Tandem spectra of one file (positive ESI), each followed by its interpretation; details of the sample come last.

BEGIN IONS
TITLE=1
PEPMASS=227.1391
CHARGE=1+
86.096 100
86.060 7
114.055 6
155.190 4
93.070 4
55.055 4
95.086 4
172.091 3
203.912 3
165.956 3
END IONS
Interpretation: Assigned ions: 86.096 C5H12N+, 86.060 C4H8NO+. Ion C11H19N2O3+, likely [M+H]+ of C11H18N2O3; structure open. Class: Carboxylic acids and derivatives. Retention 6.0 min. CE 40.
Ranked candidates for C11H18N2O3 [M+H]+: CC(C)CC1NC(=O)C2C(O)CCN2C1=O (0.07); cyclo(L-Leu-L-4-Hyp), CC(C)CC1NC(=O)C2CC(O)CN2C1=O (0.06); CC(C)CC1N=C(O)C2CCC(O)N2C1=O (0.04); other (0.83)

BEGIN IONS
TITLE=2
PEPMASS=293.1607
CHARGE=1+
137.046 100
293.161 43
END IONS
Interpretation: Best formula C14H20N4O3 as [M+H]+; not identified further. Retention 6.0 min. CE 40.

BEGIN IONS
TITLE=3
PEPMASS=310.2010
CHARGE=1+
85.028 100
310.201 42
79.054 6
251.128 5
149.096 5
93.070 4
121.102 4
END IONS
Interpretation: acylcarnitine; CAR 10:3; C17H27NO4; [M+H]+. Retention 6.1 min. CE 40.

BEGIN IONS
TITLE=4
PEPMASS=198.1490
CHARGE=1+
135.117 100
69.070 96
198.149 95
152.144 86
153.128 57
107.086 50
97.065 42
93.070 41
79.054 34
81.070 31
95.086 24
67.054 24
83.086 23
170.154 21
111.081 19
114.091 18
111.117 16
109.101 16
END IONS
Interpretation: Ion formula C11H20NO2+; adduct and structure open. Retention 6.2 min. CE 40.
Ranked candidates: azacyclododecane-2,12-dione, O=C1CCCCCCCCCC(=O)N1 as [M+H]+ (0.09); 11-amino-11-oxoundecanoic acid, NC(=O)CCCCCCCCCC(=O)O as [M+H-H2O]+ (in silico) (0.03); other (0.88)

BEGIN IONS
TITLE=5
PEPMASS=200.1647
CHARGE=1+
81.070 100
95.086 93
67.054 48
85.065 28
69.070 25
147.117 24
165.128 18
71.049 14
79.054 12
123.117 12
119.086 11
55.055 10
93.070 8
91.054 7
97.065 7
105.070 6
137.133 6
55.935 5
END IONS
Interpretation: Assigned ions: 95.086 C7H11+, 85.065 C5H9O+, 81.070 C6H9+, 67.054 C5H7+. Ion formula C11H22NO2+; adduct and structure open. Retention 6.2 min. CE 40.

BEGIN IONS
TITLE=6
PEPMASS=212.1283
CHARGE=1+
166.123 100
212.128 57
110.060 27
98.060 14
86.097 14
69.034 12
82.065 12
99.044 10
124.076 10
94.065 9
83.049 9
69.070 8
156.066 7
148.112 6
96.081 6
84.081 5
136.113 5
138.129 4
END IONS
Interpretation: Main product ions: 166.123 C10H16NO+, 110.060 C6H8NO+, 98.060 C5H8NO+, 86.097 C5H12N+, 82.065 C5H8N+, 69.034 C4H5O+. Ion C11H18NO3+, likely [M+H]+ of C11H17NO3; structure open. Class: Carboxylic acids and derivatives. Retention 6.2 min. CE 40.
Ranked candidates for C11H17NO3 [M+H]+: 4-methyl-2-(pent-4-ynoylamino)pentanoic acid, C#CCCC(=O)NC(CC(C)C)C(=O)O (0.41); other (0.59)

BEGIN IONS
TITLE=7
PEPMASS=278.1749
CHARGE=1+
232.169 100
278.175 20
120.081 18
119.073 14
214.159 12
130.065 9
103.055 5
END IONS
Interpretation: Ion C16H24NO3+, likely [M+H]+ of C16H23NO3; structure open. Class: Carboxylic acids and derivatives. Retention 6.2 min. CE 40.
Ranked candidates for C16H23NO3 [M+H]+: CCCCCC(=O)CNC(Cc1ccccc1)C(=O)O (in silico) (0.18); other (0.82)

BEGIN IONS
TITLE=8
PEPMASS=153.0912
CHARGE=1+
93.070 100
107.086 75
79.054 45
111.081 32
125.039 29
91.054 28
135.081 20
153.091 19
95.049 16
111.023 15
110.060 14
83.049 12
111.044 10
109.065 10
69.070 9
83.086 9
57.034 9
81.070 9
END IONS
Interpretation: Ion formula C9H13O2+; adduct and structure open. Retention 6.2 min. CE 40.

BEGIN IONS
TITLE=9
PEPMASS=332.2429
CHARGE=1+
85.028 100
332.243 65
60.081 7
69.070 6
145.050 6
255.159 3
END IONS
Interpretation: Level 3: CAR 10:0;O | C17H33NO5 | [M+H]+. Retention 6.4 min. CE 40.

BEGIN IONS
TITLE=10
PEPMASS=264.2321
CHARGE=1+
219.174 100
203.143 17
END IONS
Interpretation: Ion formula C17H30NO+; adduct and structure open. Class: Benzene and substituted derivatives. Retention 6.4 min. CE 40.

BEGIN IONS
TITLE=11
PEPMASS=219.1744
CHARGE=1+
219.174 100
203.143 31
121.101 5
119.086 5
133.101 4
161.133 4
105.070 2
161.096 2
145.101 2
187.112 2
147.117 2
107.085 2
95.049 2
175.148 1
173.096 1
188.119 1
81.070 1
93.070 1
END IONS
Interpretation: Ion formula C15H23O+; adduct and structure open. Class: Benzene and substituted derivatives. Retention 6.4 min. CE 40.

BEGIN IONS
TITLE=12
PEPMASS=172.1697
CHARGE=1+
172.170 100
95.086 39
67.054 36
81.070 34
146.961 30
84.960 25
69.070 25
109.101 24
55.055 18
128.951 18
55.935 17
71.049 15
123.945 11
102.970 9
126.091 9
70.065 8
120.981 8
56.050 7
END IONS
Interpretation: Ion formula C10H22NO+; adduct and structure open. Retention 6.5 min. CE 40.

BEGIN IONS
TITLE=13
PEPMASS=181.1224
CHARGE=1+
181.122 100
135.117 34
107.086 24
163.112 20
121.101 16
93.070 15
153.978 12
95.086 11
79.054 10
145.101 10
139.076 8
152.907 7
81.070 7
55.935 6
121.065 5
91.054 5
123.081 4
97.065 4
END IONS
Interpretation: Losses: H2O (water) to 163.112, CH2O2 (formic acid (or H2O + CO)) to 135.117, C3H6O2 (methyl acetate or propionic acid) to 107.086. Level 3: C11H16O2 | [M+H]+ | Dihydroactinidiolide or isomer | CC1(C)CCCC2(C)OC(=O)C=C12. Retention 6.5 min. CE 40.

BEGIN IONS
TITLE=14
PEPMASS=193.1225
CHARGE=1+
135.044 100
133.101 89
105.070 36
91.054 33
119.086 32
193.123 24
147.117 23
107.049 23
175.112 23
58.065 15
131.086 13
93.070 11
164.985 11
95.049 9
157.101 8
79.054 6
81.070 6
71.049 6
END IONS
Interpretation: Fragments: 135.044 C8H7O2+, 133.101 C10H13+. Ion formula C12H17O2+; adduct and structure open. Retention 6.7 min. CE 40.
Ranked candidates for C12H16O2 [M+H]+: CC(=O)OC1CC2CC1C1CC=CC21 (0.21); C=C(C)C1C=CC2(C)OC(=O)CC2C1 (0.06); other (0.73)

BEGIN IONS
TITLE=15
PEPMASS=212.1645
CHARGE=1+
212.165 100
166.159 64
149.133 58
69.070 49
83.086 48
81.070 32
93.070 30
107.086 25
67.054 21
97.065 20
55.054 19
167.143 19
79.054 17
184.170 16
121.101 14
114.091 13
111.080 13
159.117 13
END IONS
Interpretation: Level 3: related to the [M+H-H2O]+ ion of Dodecanedioic acid, O=C(O)CCCCCCCCCCC(=O)O, with +HN -O (-0.9840 Da). That gives C12H22NO2+. Treat the relationship as a lead only. Retention 6.7 min. CE 40.

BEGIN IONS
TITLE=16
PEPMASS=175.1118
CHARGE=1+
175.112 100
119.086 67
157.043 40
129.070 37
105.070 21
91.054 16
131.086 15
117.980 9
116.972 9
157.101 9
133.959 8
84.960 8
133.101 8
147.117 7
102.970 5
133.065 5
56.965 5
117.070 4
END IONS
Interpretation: Ion formula C12H15O+; adduct and structure open. Retention 6.7 min. CE 40.
Ranked candidates for C12H14O [M+H]+: 5,7-dimethyl-3,4-dihydro-2H-naphthalen-1-one, Cc1cc(C)c2c(c1)C(=O)CCC2 (0.10); 2,5,7-trimethyl-2,3-dihydroinden-1-one, Cc1cc(C)c2c(c1)CC(C)C2=O (0.04); other (0.86)

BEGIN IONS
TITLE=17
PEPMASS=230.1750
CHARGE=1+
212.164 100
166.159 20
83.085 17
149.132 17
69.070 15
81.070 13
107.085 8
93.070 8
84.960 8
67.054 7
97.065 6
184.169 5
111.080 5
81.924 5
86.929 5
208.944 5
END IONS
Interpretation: Main product ions: 212.164 C12H22NO2+, 166.159 C11H20N+, 149.132 C11H17+, 83.085 C6H11+. Ion C12H24NO3+, likely [M+H]+ of C12H23NO3; structure open. Retention 6.7 min. CE 40.
Ranked candidates for C12H23NO3 [M+H]+: 12-amino-12-oxododecanoic acid, NC(=O)CCCCCCCCCCC(=O)O (in silico) (0.21); other (0.79)

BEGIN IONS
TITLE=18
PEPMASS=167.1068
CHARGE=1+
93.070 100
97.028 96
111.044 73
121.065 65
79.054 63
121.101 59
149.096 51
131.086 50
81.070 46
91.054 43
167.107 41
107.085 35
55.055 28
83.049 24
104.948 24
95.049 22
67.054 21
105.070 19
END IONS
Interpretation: Ion formula C10H15O2+; adduct and structure open. Retention 6.8 min. CE 40.

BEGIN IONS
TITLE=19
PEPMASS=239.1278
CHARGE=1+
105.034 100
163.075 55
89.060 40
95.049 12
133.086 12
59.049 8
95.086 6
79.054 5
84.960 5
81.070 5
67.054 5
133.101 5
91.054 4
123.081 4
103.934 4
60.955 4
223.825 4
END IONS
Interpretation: Ion C13H19O4+, likely [M+H]+ of C13H18O4; structure open. Retention 6.8 min. CE 40.
Ranked candidates for C13H18O4 [M+H]+: 2-[2-(2-methoxyethoxy)ethoxy]-1-phenylethanone, COCCOCCOCC(=O)c1ccccc1 (0.14); 1-(2-hydroxypropoxy)propan-2-yl benzoate, CC(O)COCC(C)OC(=O)c1ccccc1 (0.09); other (0.77)

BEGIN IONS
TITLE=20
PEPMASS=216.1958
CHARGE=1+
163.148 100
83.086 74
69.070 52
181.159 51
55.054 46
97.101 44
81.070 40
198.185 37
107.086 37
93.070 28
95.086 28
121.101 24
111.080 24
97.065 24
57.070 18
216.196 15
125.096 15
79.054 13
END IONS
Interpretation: Ion formula C12H26NO2+; adduct and structure open. Class: Fatty Acyls. Retention 6.9 min. CE 40.

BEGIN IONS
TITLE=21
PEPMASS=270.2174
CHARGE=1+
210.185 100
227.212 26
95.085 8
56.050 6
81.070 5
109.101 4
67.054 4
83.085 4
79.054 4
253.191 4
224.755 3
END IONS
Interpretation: Main product ions: 227.212 C13H27N2O+, 210.185 C13H24NO+. Ion C14H28N3O2+, likely [M+H]+ of C14H27N3O2; structure open. Retention 6.9 min. CE 40.

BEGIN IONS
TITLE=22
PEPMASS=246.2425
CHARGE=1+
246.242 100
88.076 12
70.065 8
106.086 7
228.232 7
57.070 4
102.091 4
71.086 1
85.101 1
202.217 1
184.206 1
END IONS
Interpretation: Main product ions: 228.232 C14H30NO+, 57.070 C4H9+. Ion formula C14H32NO2+; adduct and structure open. Retention 6.9 min. CE 40.

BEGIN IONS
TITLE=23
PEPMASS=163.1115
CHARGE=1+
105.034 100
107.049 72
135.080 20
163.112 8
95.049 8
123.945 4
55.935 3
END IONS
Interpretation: Ion formula C11H15O+; adduct and structure open. Retention 6.9 min. CE 40.

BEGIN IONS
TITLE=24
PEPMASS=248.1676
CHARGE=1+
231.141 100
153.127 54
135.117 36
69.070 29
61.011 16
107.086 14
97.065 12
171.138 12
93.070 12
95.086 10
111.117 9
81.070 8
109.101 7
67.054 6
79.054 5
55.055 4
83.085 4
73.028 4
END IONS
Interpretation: Assigned ions: 231.141 C12H23O2S+, 153.127 C10H17O+. Ion formula C12H26NO2S+; adduct and structure open. Retention 6.9 min. CE 40.

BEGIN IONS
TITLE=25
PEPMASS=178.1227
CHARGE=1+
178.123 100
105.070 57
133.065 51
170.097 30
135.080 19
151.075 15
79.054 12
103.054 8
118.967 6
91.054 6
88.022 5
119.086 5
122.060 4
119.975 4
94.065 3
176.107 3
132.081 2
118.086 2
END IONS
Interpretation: Ion formula C11H16NO+; adduct and structure open. Retention 6.9 min. CE 40.

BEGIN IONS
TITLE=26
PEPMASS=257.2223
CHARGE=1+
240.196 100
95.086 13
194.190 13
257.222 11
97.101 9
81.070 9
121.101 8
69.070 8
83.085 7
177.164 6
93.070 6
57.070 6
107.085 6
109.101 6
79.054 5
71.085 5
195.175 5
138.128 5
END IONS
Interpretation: Assigned ions: 240.196 C14H26NO2+, 194.190 C13H24N+, 97.101 C7H13+, 95.086 C7H11+. Ion C14H29N2O2+, likely [M+H]+ of C14H28N2O2; structure open. Class: Fatty Acyls. Retention 6.9 min. CE 40.
Ranked candidates: tetradecanediamide, NC(=O)CCCCCCCCCCCCC(N)=O as [M+H]+ (0.44); 13-cyanotridecanoic acid, N#CCCCCCCCCCCCCC(=O)O as [M+NH4]+ (0.07); other (0.49)

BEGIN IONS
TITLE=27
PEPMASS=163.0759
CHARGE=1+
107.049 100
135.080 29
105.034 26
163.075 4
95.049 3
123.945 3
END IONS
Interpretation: Main product ions: 135.080 C9H11O+, 107.049 C7H7O+, 105.034 C7H5O+. Ion formula C10H11O2+; adduct and structure open. Retention 6.9 min. CE 40.
Ranked candidates for C10H12O3 [M+H-H2O]+: (2-hydroxyphenyl) 2-methylpropanoate, CC(C)C(=O)Oc1ccccc1O (0.06); (2-hydroxyphenyl) butanoate, CCCC(=O)Oc1ccccc1O (0.05); other (0.89)

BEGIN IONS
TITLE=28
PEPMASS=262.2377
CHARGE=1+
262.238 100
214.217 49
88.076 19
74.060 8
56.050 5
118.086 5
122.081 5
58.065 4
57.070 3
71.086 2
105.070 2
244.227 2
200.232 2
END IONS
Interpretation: Ion formula C14H32NO3+; adduct and structure open. Retention 7.0 min. CE 40.

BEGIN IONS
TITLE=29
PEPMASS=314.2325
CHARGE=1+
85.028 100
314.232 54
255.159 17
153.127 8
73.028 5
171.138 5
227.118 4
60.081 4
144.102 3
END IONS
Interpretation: [M+H]+ of CAR 10:1, C17H31NO4 (rule-based lipid annotation). Retention 7.0 min. CE 40.

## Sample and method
Species: Homo sapiens
Instrument: Thermo Q Exactive HF-X Orbitrap
Sample: treatment: beta-glucan; material: monocytes (cultured cells); method: reversed phase C18, positive mode; sample source: Cultured cells; chromatography: Reversed phase; ACQUITY UPLC BEH C18 (100 x 2.1mm,1.7um)
Project: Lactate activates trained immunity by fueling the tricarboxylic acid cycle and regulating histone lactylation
